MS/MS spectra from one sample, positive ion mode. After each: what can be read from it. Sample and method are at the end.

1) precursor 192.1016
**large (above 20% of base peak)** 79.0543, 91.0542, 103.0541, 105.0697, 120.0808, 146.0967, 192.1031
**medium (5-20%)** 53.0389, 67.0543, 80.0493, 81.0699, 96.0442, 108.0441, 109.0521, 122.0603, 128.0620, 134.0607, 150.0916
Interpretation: Composition C11H14NO2+; not identified further. Retention 1.4 min. Energy setting: 57.
Peak assignments: m/z 192.1031 C11H14NO2+ precursor; m/z 150.0916 C9H12NO+ (C2H2O lost); m/z 146.0967 C10H12N+ (CH2O2 lost); m/z 134.0607 C8H8NO+ (C3H6O lost); m/z 128.0620 C10H8+•; m/z 122.0603 C7H8NO+ (C4H6O lost); m/z 120.0808 C8H10N+ (C3H4O2 lost); m/z 109.0521 C6H7NO+•; m/z 108.0441 C6H6NO+ (C5H8O lost); m/z 105.0697 C8H9+ (C3H5NO2 lost); m/z 103.0541 C8H7+ (C3H7NO2 lost); m/z 96.0442 C5H6NO+ (C6H8O lost); m/z 91.0542 C7H7+; m/z 81.0699 C6H9+; m/z 80.0493 C5H6N+; m/z 79.0543 C6H7+; m/z 67.0543 C5H7+; m/z 53.0389 C4H5+

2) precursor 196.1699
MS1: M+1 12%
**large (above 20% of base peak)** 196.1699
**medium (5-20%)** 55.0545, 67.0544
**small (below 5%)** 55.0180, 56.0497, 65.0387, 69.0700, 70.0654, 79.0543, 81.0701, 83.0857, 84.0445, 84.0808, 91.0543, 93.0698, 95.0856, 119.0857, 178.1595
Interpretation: Ion C12H22NO+, likely [M+H]+ of C12H21NO; structure open. Retention 1.4 min. Energy setting: 57.
Peak assignments: m/z 196.1699 C12H22NO+ precursor; m/z 178.1595 C12H20N+ (H2O lost); m/z 119.0857 C9H11+ (C3H11NO lost); m/z 95.0856 C7H11+; m/z 93.0698 C7H9+; m/z 91.0543 C7H7+; m/z 84.0808 C5H10N+; m/z 84.0445 C4H6NO+; m/z 83.0857 C6H11+; m/z 81.0701 C6H9+; m/z 79.0543 C6H7+; m/z 70.0654 C4H8N+; m/z 69.0700 C5H9+; m/z 67.0544 C5H7+; m/z 65.0387 C5H5+; m/z 56.0497 C3H6N+; m/z 55.0545 C4H7+; m/z 55.0180 C3H3O+
Possible structures for C12H21NO [M+H]+ (probability): 5-[(E)-oct-1-enyl]pyrrolidin-2-one, CCCCCCC=CC1CCC(=O)N1, p=0.17; something else, p=0.83

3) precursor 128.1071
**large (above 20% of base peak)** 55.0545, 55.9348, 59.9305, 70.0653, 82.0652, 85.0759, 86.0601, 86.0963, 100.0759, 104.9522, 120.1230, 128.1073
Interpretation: Composition C7H14NO+; not identified further. Retention 1.4 min. Energy setting: 57.
Peak assignments: m/z 128.1073 C7H14NO+ precursor; m/z 100.0759 C5H10NO+ (C2H4 lost); m/z 86.0963 C5H12N+ (C2H2O lost); m/z 86.0601 C4H8NO+ (C3H6 lost); m/z 82.0652 C5H8N+ (C2H6O lost); m/z 70.0653 C4H8N+ (C3H6O lost); m/z 55.0545 C4H7+ (C3H7NO lost)

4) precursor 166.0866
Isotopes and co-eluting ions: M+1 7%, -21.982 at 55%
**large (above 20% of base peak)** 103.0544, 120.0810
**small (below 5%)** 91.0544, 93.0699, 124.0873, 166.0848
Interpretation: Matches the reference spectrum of Phenylalanine. Formula C9H11NO2, ion [M+H]+, structure NC(Cc1ccccc1)C(=O)O. Retention 1.3 min. Energy setting: 57.
Peak assignments: m/z 166.0848 C9H12NO2+ precursor; m/z 120.0810 C8H10N+ (CH2O2 lost); m/z 103.0544 C8H7+ (CH5NO2 lost); m/z 93.0699 C7H9+ (C2H3NO2 lost); m/z 91.0544 C7H7+ (C2H5NO2 lost)

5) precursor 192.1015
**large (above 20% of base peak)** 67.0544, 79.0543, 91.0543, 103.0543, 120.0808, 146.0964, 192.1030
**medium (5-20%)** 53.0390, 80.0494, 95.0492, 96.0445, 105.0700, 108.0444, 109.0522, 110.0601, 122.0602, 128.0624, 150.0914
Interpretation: Composition C11H14NO2+; not identified further. Retention 1.3 min. Energy setting: 57.
Peak assignments: m/z 192.1030 C11H14NO2+ precursor; m/z 150.0914 C9H12NO+ (C2H2O lost); m/z 146.0964 C10H12N+ (CH2O2 lost); m/z 128.0624 C10H8+•; m/z 122.0602 C7H8NO+ (C4H6O lost); m/z 120.0808 C8H10N+ (C3H4O2 lost); m/z 110.0601 C6H8NO+ (C5H6O lost); m/z 109.0522 C6H7NO+•; m/z 108.0444 C6H6NO+ (C5H8O lost); m/z 105.0700 C8H9+ (C3H5NO2 lost); m/z 103.0543 C8H7+ (C3H7NO2 lost); m/z 96.0445 C5H6NO+ (C6H8O lost); m/z 95.0492 C6H7O+ (C5H7NO lost); m/z 91.0543 C7H7+; m/z 80.0494 C5H6N+; m/z 79.0543 C6H7+; m/z 67.0544 C5H7+; m/z 53.0390 C4H5+

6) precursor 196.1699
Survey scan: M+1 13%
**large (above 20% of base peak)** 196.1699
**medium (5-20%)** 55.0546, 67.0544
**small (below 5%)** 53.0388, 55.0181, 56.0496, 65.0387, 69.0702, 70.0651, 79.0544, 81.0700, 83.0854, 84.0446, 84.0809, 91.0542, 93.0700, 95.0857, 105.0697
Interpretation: Ion C12H22NO+, likely [M+H]+ of C12H21NO; structure open. Retention 1.6 min. Energy setting: 57.
Peak assignments: m/z 196.1699 C12H22NO+ precursor; m/z 105.0697 C8H9+ (C4H13NO lost); m/z 95.0857 C7H11+; m/z 93.0700 C7H9+; m/z 91.0542 C7H7+; m/z 84.0809 C5H10N+; m/z 84.0446 C4H6NO+; m/z 83.0854 C6H11+; m/z 81.0700 C6H9+; m/z 79.0544 C6H7+; m/z 70.0651 C4H8N+; m/z 69.0702 C5H9+; m/z 67.0544 C5H7+; m/z 65.0387 C5H5+; m/z 56.0496 C3H6N+; m/z 55.0546 C4H7+; m/z 55.0181 C3H3O+; m/z 53.0388 C4H5+
Possible structures for C12H21NO [M+H]+ (probability): 5-[(E)-oct-1-enyl]pyrrolidin-2-one, CCCCCCC=CC1CCC(=O)N1, p=0.16; something else, p=0.84

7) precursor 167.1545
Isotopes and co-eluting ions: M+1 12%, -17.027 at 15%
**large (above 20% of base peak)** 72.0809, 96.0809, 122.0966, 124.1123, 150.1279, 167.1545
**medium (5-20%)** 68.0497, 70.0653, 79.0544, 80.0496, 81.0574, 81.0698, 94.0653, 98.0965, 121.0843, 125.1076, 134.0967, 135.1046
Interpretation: Composition C10H19N2+; not identified further. Retention 1.6 min. Energy setting: 57.
Peak assignments: m/z 167.1545 C10H19N2+ precursor; m/z 150.1279 C10H16N+ (NH3 lost); m/z 135.1046 C9H13N+•; m/z 125.1076 C7H13N2+ (C3H6 lost); m/z 124.1123 C8H14N+ (C2H5N lost); m/z 122.0966 C8H12N+ (C2H7N lost); m/z 98.0965 C6H12N+ (C4H7N lost); m/z 96.0809 C6H10N+ (C4H9N lost); m/z 94.0653 C6H8N+ (C4H11N lost); m/z 81.0698 C6H9+ (C4H10N2 lost); m/z 80.0496 C5H6N+ (C5H13N lost); m/z 79.0544 C6H7+ (C4H12N2 lost); m/z 72.0809 C4H10N+ (C6H9N lost); m/z 70.0653 C4H8N+ (C6H11N lost); m/z 68.0497 C4H6N+ (C6H13N lost)

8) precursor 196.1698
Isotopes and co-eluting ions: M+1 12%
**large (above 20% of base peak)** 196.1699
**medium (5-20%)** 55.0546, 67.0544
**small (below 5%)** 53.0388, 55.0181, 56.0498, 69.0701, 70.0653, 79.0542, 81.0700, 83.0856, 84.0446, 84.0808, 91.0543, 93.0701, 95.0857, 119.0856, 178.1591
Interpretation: Ion C12H22NO+, likely [M+H]+ of C12H21NO; structure open. Retention 1.5 min. Energy setting: 57.
Peak assignments: m/z 196.1699 C12H22NO+ precursor; m/z 178.1591 C12H20N+ (H2O lost); m/z 119.0856 C9H11+ (C3H11NO lost); m/z 95.0857 C7H11+; m/z 93.0701 C7H9+; m/z 91.0543 C7H7+; m/z 84.0808 C5H10N+; m/z 84.0446 C4H6NO+; m/z 83.0856 C6H11+; m/z 81.0700 C6H9+; m/z 79.0542 C6H7+; m/z 70.0653 C4H8N+; m/z 69.0701 C5H9+; m/z 67.0544 C5H7+; m/z 56.0498 C3H6N+; m/z 55.0546 C4H7+; m/z 55.0181 C3H3O+; m/z 53.0388 C4H5+
Possible structures for C12H21NO [M+H]+ (probability): 5-[(E)-oct-1-enyl]pyrrolidin-2-one, CCCCCCC=CC1CCC(=O)N1, p=0.16; something else, p=0.84

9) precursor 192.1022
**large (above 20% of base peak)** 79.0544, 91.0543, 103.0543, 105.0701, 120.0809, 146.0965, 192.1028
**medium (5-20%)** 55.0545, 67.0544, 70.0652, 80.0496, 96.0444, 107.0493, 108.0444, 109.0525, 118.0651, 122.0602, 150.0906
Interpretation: Composition C11H14NO2+; not identified further. Retention 1.5 min. Energy setting: 57.
Peak assignments: m/z 192.1028 C11H14NO2+ precursor; m/z 150.0906 C9H12NO+ (C2H2O lost); m/z 146.0965 C10H12N+ (CH2O2 lost); m/z 122.0602 C7H8NO+ (C4H6O lost); m/z 120.0809 C8H10N+ (C3H4O2 lost); m/z 118.0651 C8H8N+ (C3H6O2 lost); m/z 109.0525 C6H7NO+•; m/z 108.0444 C6H6NO+ (C5H8O lost); m/z 107.0493 C7H7O+ (C4H7NO lost); m/z 105.0701 C8H9+ (C3H5NO2 lost); m/z 103.0543 C8H7+ (C3H7NO2 lost); m/z 96.0444 C5H6NO+ (C6H8O lost); m/z 91.0543 C7H7+; m/z 80.0496 C5H6N+; m/z 79.0544 C6H7+; m/z 70.0652 C4H8N+; m/z 67.0544 C5H7+; m/z 55.0545 C4H7+

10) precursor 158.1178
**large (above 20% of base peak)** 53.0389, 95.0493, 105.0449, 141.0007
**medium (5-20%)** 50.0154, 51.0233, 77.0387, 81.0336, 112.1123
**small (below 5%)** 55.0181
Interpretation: Composition C8H16NO2+; not identified further. Retention 1.5 min. Energy setting: 57.
Peak assignments: m/z 112.1123 C7H14N+ (CH2O2 lost); m/z 95.0493 C6H7O+ (C2H9NO lost); m/z 81.0336 C5H5O+ (C3H11NO lost); m/z 77.0387 C6H5+ (C2H11NO2 lost); m/z 53.0389 C4H5+; m/z 51.0233 C4H3+

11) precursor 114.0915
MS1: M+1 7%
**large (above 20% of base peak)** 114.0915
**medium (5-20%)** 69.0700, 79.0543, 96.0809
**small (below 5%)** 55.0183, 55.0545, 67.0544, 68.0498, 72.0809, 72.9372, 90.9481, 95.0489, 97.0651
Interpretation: Composition C6H12NO+; not identified further. Retention 1.5 min. Energy setting: 57.
Peak assignments: m/z 114.0915 C6H12NO+ precursor; m/z 97.0651 C6H9O+ (NH3 lost); m/z 96.0809 C6H10N+ (H2O lost); m/z 79.0543 C6H7+ (H2O + NH3 lost); m/z 72.0809 C4H10N+ (C2H2O lost); m/z 69.0700 C5H9+ (CH3NO lost); m/z 68.0498 C4H6N+ (C2H6O lost); m/z 67.0544 C5H7+ (CH5NO lost); m/z 55.0545 C4H7+ (C2H5NO lost); m/z 55.0183 C3H3O+ (C3H9N lost)

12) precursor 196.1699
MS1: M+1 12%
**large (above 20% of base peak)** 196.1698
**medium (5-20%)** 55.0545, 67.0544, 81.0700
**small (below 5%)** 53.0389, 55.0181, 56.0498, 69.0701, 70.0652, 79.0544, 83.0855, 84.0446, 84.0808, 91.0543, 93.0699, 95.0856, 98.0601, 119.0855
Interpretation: Ion C12H22NO+, likely [M+H]+ of C12H21NO; structure open. Retention 1.7 min. Energy setting: 57.
Peak assignments: m/z 196.1698 C12H22NO+ precursor; m/z 119.0855 C9H11+ (C3H11NO lost); m/z 98.0601 C5H8NO+ (C7H14 lost); m/z 95.0856 C7H11+; m/z 93.0699 C7H9+; m/z 91.0543 C7H7+; m/z 84.0808 C5H10N+; m/z 84.0446 C4H6NO+; m/z 83.0855 C6H11+; m/z 81.0700 C6H9+; m/z 79.0544 C6H7+; m/z 70.0652 C4H8N+; m/z 69.0701 C5H9+; m/z 67.0544 C5H7+; m/z 56.0498 C3H6N+; m/z 55.0545 C4H7+; m/z 55.0181 C3H3O+; m/z 53.0389 C4H5+
Possible structures for C12H21NO [M+H]+ (probability): 5-[(E)-oct-1-enyl]pyrrolidin-2-one, CCCCCCC=CC1CCC(=O)N1, p=0.16; something else, p=0.84

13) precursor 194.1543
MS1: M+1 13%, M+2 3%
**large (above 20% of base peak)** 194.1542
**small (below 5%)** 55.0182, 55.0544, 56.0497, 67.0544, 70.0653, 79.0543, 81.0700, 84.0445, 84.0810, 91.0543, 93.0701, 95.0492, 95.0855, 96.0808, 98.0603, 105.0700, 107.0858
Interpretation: Ion C12H20NO+, likely [M+H]+ of C12H19NO; structure open. Retention 1.8 min. Energy setting: 57.
Peak assignments: m/z 194.1542 C12H20NO+ precursor; m/z 107.0858 C8H11+ (C4H9NO lost); m/z 105.0700 C8H9+ (C4H11NO lost); m/z 98.0603 C5H8NO+ (C7H12 lost); m/z 96.0808 C6H10N+ (C6H10O lost); m/z 95.0855 C7H11+ (C5H9NO lost); m/z 95.0492 C6H7O+ (C6H13N lost); m/z 93.0701 C7H9+; m/z 91.0543 C7H7+; m/z 84.0810 C5H10N+; m/z 84.0445 C4H6NO+; m/z 81.0700 C6H9+; m/z 79.0543 C6H7+; m/z 70.0653 C4H8N+; m/z 67.0544 C5H7+; m/z 56.0497 C3H6N+; m/z 55.0544 C4H7+; m/z 55.0182 C3H3O+
Possible structures for C12H19NO [M+H]+ (probability): 1-azatricyclo[7.3.1.05,13]tridecan-2-one, O=C1CCC2CCCC3CCCN1C32, p=0.15; 4-methyl-9-azatricyclo[7.3.0.03,5]dodecan-8-one, CC1C2CCC(=O)N3CCCC3CC12, p=0.06; C=CCC1CCCC(=O)N2CCCC12, p=0.05; something else, p=0.74

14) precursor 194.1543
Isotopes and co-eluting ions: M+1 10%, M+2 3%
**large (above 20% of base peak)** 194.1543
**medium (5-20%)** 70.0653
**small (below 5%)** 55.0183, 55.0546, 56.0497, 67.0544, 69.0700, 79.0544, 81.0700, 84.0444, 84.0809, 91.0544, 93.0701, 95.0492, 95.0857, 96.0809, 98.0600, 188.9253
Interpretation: Ion C12H20NO+, likely [M+H]+ of C12H19NO; structure open. Retention 1.4 min. Energy setting: 57.
Peak assignments: m/z 194.1543 C12H20NO+ precursor; m/z 98.0600 C5H8NO+ (C7H12 lost); m/z 96.0809 C6H10N+ (C6H10O lost); m/z 95.0857 C7H11+ (C5H9NO lost); m/z 95.0492 C6H7O+ (C6H13N lost); m/z 93.0701 C7H9+; m/z 91.0544 C7H7+; m/z 84.0809 C5H10N+; m/z 84.0444 C4H6NO+; m/z 81.0700 C6H9+; m/z 79.0544 C6H7+; m/z 70.0653 C4H8N+; m/z 69.0700 C5H9+; m/z 67.0544 C5H7+; m/z 56.0497 C3H6N+; m/z 55.0546 C4H7+; m/z 55.0183 C3H3O+
Possible structures for C12H19NO [M+H]+ (probability): 1-azatricyclo[7.3.1.05,13]tridecan-2-one, O=C1CCC2CCCC3CCCN1C32, p=0.15; 4-methyl-9-azatricyclo[7.3.0.03,5]dodecan-8-one, CC1C2CCC(=O)N3CCCC3CC12, p=0.06; C=CCC1CCCC(=O)N2CCCC12, p=0.05; something else, p=0.74

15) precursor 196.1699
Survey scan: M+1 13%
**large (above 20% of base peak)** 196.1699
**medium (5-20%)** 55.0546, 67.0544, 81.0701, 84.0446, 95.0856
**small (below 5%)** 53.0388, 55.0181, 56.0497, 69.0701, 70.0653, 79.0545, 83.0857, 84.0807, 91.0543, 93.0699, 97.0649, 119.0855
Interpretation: Ion C12H22NO+, likely [M+H]+ of C12H21NO; structure open. Retention 1.8 min. Energy setting: 57.
Peak assignments: m/z 196.1699 C12H22NO+ precursor; m/z 119.0855 C9H11+ (C3H11NO lost); m/z 97.0649 C6H9O+ (C6H13N lost); m/z 95.0856 C7H11+; m/z 93.0699 C7H9+; m/z 91.0543 C7H7+; m/z 84.0807 C5H10N+; m/z 84.0446 C4H6NO+; m/z 83.0857 C6H11+; m/z 81.0701 C6H9+; m/z 79.0545 C6H7+; m/z 70.0653 C4H8N+; m/z 69.0701 C5H9+; m/z 67.0544 C5H7+; m/z 56.0497 C3H6N+; m/z 55.0546 C4H7+; m/z 55.0181 C3H3O+; m/z 53.0388 C4H5+
Possible structures for C12H21NO [M+H]+ (probability): 5-[(E)-oct-1-enyl]pyrrolidin-2-one, CCCCCCC=CC1CCC(=O)N1, p=0.16; something else, p=0.84

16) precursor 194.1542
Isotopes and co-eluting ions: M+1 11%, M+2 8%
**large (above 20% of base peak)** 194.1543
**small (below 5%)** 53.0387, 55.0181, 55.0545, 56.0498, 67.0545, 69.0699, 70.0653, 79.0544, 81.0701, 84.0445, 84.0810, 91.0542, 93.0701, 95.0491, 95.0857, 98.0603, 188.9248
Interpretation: Ion C12H20NO+, likely [M+H]+ of C12H19NO; structure open. Retention 1.4 min. Energy setting: 57.
Peak assignments: m/z 194.1543 C12H20NO+ precursor; m/z 98.0603 C5H8NO+ (C7H12 lost); m/z 95.0857 C7H11+ (C5H9NO lost); m/z 95.0491 C6H7O+ (C6H13N lost); m/z 93.0701 C7H9+; m/z 91.0542 C7H7+; m/z 84.0810 C5H10N+; m/z 84.0445 C4H6NO+; m/z 81.0701 C6H9+; m/z 79.0544 C6H7+; m/z 70.0653 C4H8N+; m/z 69.0699 C5H9+; m/z 67.0545 C5H7+; m/z 56.0498 C3H6N+; m/z 55.0545 C4H7+; m/z 55.0181 C3H3O+; m/z 53.0387 C4H5+
Possible structures for C12H19NO [M+H]+ (probability): 1-azatricyclo[7.3.1.05,13]tridecan-2-one, O=C1CCC2CCCC3CCCN1C32, p=0.15; 4-methyl-9-azatricyclo[7.3.0.03,5]dodecan-8-one, CC1C2CCC(=O)N3CCCC3CC12, p=0.06; C=CCC1CCCC(=O)N2CCCC12, p=0.05; something else, p=0.74

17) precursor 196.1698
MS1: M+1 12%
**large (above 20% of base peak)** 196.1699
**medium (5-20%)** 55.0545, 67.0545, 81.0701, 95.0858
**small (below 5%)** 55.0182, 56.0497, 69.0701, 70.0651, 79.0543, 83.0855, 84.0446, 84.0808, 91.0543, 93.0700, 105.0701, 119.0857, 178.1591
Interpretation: Ion C12H22NO+, likely [M+H]+ of C12H21NO; structure open. Retention 1.2 min. Energy setting: 57.
Peak assignments: m/z 196.1699 C12H22NO+ precursor; m/z 178.1591 C12H20N+ (H2O lost); m/z 119.0857 C9H11+ (C3H11NO lost); m/z 105.0701 C8H9+ (C4H13NO lost); m/z 95.0858 C7H11+; m/z 93.0700 C7H9+; m/z 91.0543 C7H7+; m/z 84.0808 C5H10N+; m/z 84.0446 C4H6NO+; m/z 83.0855 C6H11+; m/z 81.0701 C6H9+; m/z 79.0543 C6H7+; m/z 70.0651 C4H8N+; m/z 69.0701 C5H9+; m/z 67.0545 C5H7+; m/z 56.0497 C3H6N+; m/z 55.0545 C4H7+; m/z 55.0182 C3H3O+
Possible structures for C12H21NO [M+H]+ (probability): 5-[(E)-oct-1-enyl]pyrrolidin-2-one, CCCCCCC=CC1CCC(=O)N1, p=0.16; something else, p=0.84

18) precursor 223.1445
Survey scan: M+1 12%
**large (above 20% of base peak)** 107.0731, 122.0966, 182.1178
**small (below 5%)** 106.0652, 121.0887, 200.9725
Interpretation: Level 4: C12H19N2O2+. Retention 1.4 min. Energy setting: 57.
Peak assignments: m/z 182.1178 C10H16NO2+ (C2H3N lost); m/z 122.0966 C8H12N+; m/z 107.0731 C7H9N+•; m/z 106.0652 C7H8N+

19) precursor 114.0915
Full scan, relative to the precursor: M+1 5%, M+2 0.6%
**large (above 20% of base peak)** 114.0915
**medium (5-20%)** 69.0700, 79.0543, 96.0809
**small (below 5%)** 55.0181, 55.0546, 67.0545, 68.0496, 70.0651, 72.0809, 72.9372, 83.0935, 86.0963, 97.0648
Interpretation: Composition C6H12NO+; not identified further. Retention 1.4 min. Energy setting: 57.
Peak assignments: m/z 114.0915 C6H12NO+ precursor; m/z 97.0648 C6H9O+ (NH3 lost); m/z 96.0809 C6H10N+ (H2O lost); m/z 86.0963 C5H12N+ (CO lost); m/z 79.0543 C6H7+ (H2O + NH3 lost); m/z 72.0809 C4H10N+ (C2H2O lost); m/z 70.0651 C4H8N+ (C2H4O lost); m/z 69.0700 C5H9+ (CH3NO lost); m/z 68.0496 C4H6N+ (C2H6O lost); m/z 67.0545 C5H7+ (CH5NO lost); m/z 55.0546 C4H7+ (C2H5NO lost); m/z 55.0181 C3H3O+ (C3H9N lost)

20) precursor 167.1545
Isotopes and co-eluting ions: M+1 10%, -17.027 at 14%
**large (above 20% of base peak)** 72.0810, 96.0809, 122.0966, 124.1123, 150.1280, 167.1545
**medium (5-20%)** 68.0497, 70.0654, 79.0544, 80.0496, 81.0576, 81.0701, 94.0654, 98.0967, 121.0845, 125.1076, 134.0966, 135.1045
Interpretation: Composition C10H19N2+; not identified further. Retention 1.5 min. Energy setting: 57.
Peak assignments: m/z 167.1545 C10H19N2+ precursor; m/z 150.1280 C10H16N+ (NH3 lost); m/z 135.1045 C9H13N+•; m/z 125.1076 C7H13N2+ (C3H6 lost); m/z 124.1123 C8H14N+ (C2H5N lost); m/z 122.0966 C8H12N+ (C2H7N lost); m/z 98.0967 C6H12N+ (C4H7N lost); m/z 96.0809 C6H10N+ (C4H9N lost); m/z 94.0654 C6H8N+ (C4H11N lost); m/z 81.0701 C6H9+ (C4H10N2 lost); m/z 80.0496 C5H6N+ (C5H13N lost); m/z 79.0544 C6H7+ (C4H12N2 lost); m/z 72.0810 C4H10N+ (C6H9N lost); m/z 70.0654 C4H8N+ (C6H11N lost); m/z 68.0497 C4H6N+ (C6H13N lost)

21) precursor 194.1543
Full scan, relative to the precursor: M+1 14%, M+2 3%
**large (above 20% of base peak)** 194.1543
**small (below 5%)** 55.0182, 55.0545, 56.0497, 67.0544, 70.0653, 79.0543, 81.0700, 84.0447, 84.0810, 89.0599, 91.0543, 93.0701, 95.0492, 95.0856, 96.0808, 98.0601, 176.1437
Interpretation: Ion C12H20NO+, likely [M+H]+ of C12H19NO; structure open. Retention 1.6 min. Energy setting: 57.
Peak assignments: m/z 194.1543 C12H20NO+ precursor; m/z 176.1437 C12H18N+ (H2O lost); m/z 98.0601 C5H8NO+ (C7H12 lost); m/z 96.0808 C6H10N+ (C6H10O lost); m/z 95.0856 C7H11+ (C5H9NO lost); m/z 95.0492 C6H7O+ (C6H13N lost); m/z 93.0701 C7H9+; m/z 91.0543 C7H7+; m/z 84.0810 C5H10N+; m/z 84.0447 C4H6NO+; m/z 81.0700 C6H9+; m/z 79.0543 C6H7+; m/z 70.0653 C4H8N+; m/z 67.0544 C5H7+; m/z 56.0497 C3H6N+; m/z 55.0545 C4H7+; m/z 55.0182 C3H3O+
Possible structures for C12H19NO [M+H]+ (probability): 1-azatricyclo[7.3.1.05,13]tridecan-2-one, O=C1CCC2CCCC3CCCN1C32, p=0.15; 4-methyl-9-azatricyclo[7.3.0.03,5]dodecan-8-one, CC1C2CCC(=O)N3CCCC3CC12, p=0.06; C=CCC1CCCC(=O)N2CCCC12, p=0.05; something else, p=0.74

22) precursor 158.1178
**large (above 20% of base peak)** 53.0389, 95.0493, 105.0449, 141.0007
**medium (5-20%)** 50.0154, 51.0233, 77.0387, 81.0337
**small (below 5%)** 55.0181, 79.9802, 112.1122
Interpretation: Composition C8H16NO2+; not identified further. Retention 1.7 min. Energy setting: 57.
Peak assignments: m/z 112.1122 C7H14N+ (CH2O2 lost); m/z 95.0493 C6H7O+ (C2H9NO lost); m/z 81.0337 C5H5O+ (C3H11NO lost); m/z 77.0387 C6H5+ (C2H11NO2 lost); m/z 53.0389 C4H5+; m/z 51.0233 C4H3+

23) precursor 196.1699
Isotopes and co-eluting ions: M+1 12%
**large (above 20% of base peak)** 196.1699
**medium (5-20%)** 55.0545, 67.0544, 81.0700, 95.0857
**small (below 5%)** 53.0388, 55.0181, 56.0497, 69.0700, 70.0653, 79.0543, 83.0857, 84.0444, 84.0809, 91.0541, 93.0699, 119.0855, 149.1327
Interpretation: Ion C12H22NO+, likely [M+H]+ of C12H21NO; structure open. Retention 1.5 min. Energy setting: 57.
Peak assignments: m/z 196.1699 C12H22NO+ precursor; m/z 149.1327 C11H17+ (CH5NO lost); m/z 119.0855 C9H11+ (C3H11NO lost); m/z 95.0857 C7H11+; m/z 93.0699 C7H9+; m/z 91.0541 C7H7+; m/z 84.0809 C5H10N+; m/z 84.0444 C4H6NO+; m/z 83.0857 C6H11+; m/z 81.0700 C6H9+; m/z 79.0543 C6H7+; m/z 70.0653 C4H8N+; m/z 69.0700 C5H9+; m/z 67.0544 C5H7+; m/z 56.0497 C3H6N+; m/z 55.0545 C4H7+; m/z 55.0181 C3H3O+; m/z 53.0388 C4H5+
Possible structures for C12H21NO [M+H]+ (probability): 5-[(E)-oct-1-enyl]pyrrolidin-2-one, CCCCCCC=CC1CCC(=O)N1, p=0.16; something else, p=0.84

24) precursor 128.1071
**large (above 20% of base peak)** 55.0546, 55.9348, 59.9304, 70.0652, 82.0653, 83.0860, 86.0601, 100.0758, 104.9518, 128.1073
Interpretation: Composition C7H14NO+; not identified further. Retention 1.3 min. Energy setting: 57.
Peak assignments: m/z 128.1073 C7H14NO+ precursor; m/z 100.0758 C5H10NO+ (C2H4 lost); m/z 86.0601 C4H8NO+ (C3H6 lost); m/z 83.0860 C6H11+ (CH3NO lost); m/z 82.0653 C5H8N+ (C2H6O lost); m/z 70.0652 C4H8N+ (C3H6O lost); m/z 55.0546 C4H7+ (C3H7NO lost)

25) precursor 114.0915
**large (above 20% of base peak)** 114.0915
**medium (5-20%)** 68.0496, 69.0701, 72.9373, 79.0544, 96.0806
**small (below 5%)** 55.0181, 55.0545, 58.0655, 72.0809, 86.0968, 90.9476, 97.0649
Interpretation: Composition C6H12NO+; not identified further. Retention 1.6 min. Energy setting: 57.
Peak assignments: m/z 114.0915 C6H12NO+ precursor; m/z 97.0649 C6H9O+ (NH3 lost); m/z 96.0806 C6H10N+ (H2O lost); m/z 86.0968 C5H12N+ (CO lost); m/z 79.0544 C6H7+ (H2O + NH3 lost); m/z 72.0809 C4H10N+ (C2H2O lost); m/z 69.0701 C5H9+ (CH3NO lost); m/z 68.0496 C4H6N+ (C2H6O lost); m/z 58.0655 C3H8N+ (C3H4O lost); m/z 55.0545 C4H7+ (C2H5NO lost); m/z 55.0181 C3H3O+ (C3H9N lost)

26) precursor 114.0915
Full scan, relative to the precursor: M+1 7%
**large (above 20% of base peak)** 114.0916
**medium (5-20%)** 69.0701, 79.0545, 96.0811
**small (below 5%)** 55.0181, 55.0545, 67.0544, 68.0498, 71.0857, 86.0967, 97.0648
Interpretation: Composition C6H12NO+; not identified further. Retention 1.3 min. Energy setting: 57.
Peak assignments: m/z 114.0916 C6H12NO+ precursor; m/z 97.0648 C6H9O+ (NH3 lost); m/z 96.0811 C6H10N+ (H2O lost); m/z 86.0967 C5H12N+ (CO lost); m/z 79.0545 C6H7+ (H2O + NH3 lost); m/z 71.0857 C5H11+ (HNCO lost); m/z 69.0701 C5H9+ (CH3NO lost); m/z 68.0498 C4H6N+ (C2H6O lost); m/z 67.0544 C5H7+ (CH5NO lost); m/z 55.0545 C4H7+ (C2H5NO lost); m/z 55.0181 C3H3O+ (C3H9N lost)

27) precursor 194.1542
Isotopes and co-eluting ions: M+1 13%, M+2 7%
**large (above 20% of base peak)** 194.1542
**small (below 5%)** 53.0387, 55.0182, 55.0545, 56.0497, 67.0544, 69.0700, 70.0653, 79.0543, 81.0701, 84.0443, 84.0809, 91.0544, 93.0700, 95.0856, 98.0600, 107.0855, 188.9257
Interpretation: Ion C12H20NO+, likely [M+H]+ of C12H19NO; structure open. Retention 1.5 min. Energy setting: 57.
Peak assignments: m/z 194.1542 C12H20NO+ precursor; m/z 107.0855 C8H11+ (C4H9NO lost); m/z 98.0600 C5H8NO+ (C7H12 lost); m/z 95.0856 C7H11+ (C5H9NO lost); m/z 93.0700 C7H9+; m/z 91.0544 C7H7+; m/z 84.0809 C5H10N+; m/z 84.0443 C4H6NO+; m/z 81.0701 C6H9+; m/z 79.0543 C6H7+; m/z 70.0653 C4H8N+; m/z 69.0700 C5H9+; m/z 67.0544 C5H7+; m/z 56.0497 C3H6N+; m/z 55.0545 C4H7+; m/z 55.0182 C3H3O+; m/z 53.0387 C4H5+
Possible structures for C12H19NO [M+H]+ (probability): 1-azatricyclo[7.3.1.05,13]tridecan-2-one, O=C1CCC2CCCC3CCCN1C32, p=0.15; 4-methyl-9-azatricyclo[7.3.0.03,5]dodecan-8-one, CC1C2CCC(=O)N3CCCC3CC12, p=0.06; C=CCC1CCCC(=O)N2CCCC12, p=0.05; something else, p=0.74

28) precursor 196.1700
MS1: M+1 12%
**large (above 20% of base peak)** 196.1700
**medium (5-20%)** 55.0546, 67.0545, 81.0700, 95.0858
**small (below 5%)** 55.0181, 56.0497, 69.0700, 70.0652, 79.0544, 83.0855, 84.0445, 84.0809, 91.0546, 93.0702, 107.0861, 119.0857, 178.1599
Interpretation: Ion C12H22NO+, likely [M+H]+ of C12H21NO; structure open. Retention 1.3 min. Energy setting: 57.
Peak assignments: m/z 196.1700 C12H22NO+ precursor; m/z 178.1599 C12H20N+ (H2O lost); m/z 119.0857 C9H11+ (C3H11NO lost); m/z 107.0861 C8H11+ (C4H11NO lost); m/z 95.0858 C7H11+; m/z 93.0702 C7H9+; m/z 91.0546 C7H7+; m/z 84.0809 C5H10N+; m/z 84.0445 C4H6NO+; m/z 83.0855 C6H11+; m/z 81.0700 C6H9+; m/z 79.0544 C6H7+; m/z 70.0652 C4H8N+; m/z 69.0700 C5H9+; m/z 67.0545 C5H7+; m/z 56.0497 C3H6N+; m/z 55.0546 C4H7+; m/z 55.0181 C3H3O+
Possible structures for C12H21NO [M+H]+ (probability): 5-[(E)-oct-1-enyl]pyrrolidin-2-one, CCCCCCC=CC1CCC(=O)N1, p=0.16; something else, p=0.84

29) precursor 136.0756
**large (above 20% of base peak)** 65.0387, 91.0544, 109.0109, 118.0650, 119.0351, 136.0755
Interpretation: Composition C8H10NO+; not identified further. Retention 1.5 min. Energy setting: 57.
Peak assignments: m/z 136.0755 C8H10NO+ precursor; m/z 118.0650 C8H8N+ (H2O lost); m/z 91.0544 C7H7+ (CH3NO lost); m/z 65.0387 C5H5+ (C3H5NO lost)

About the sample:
Source given for the study: Eggerthella lenta
Acquired on: Thermo Q Exactive HF hybrid Orbitrap
This injection: time point: TP4; arg group: HR; strain: 2243
Title: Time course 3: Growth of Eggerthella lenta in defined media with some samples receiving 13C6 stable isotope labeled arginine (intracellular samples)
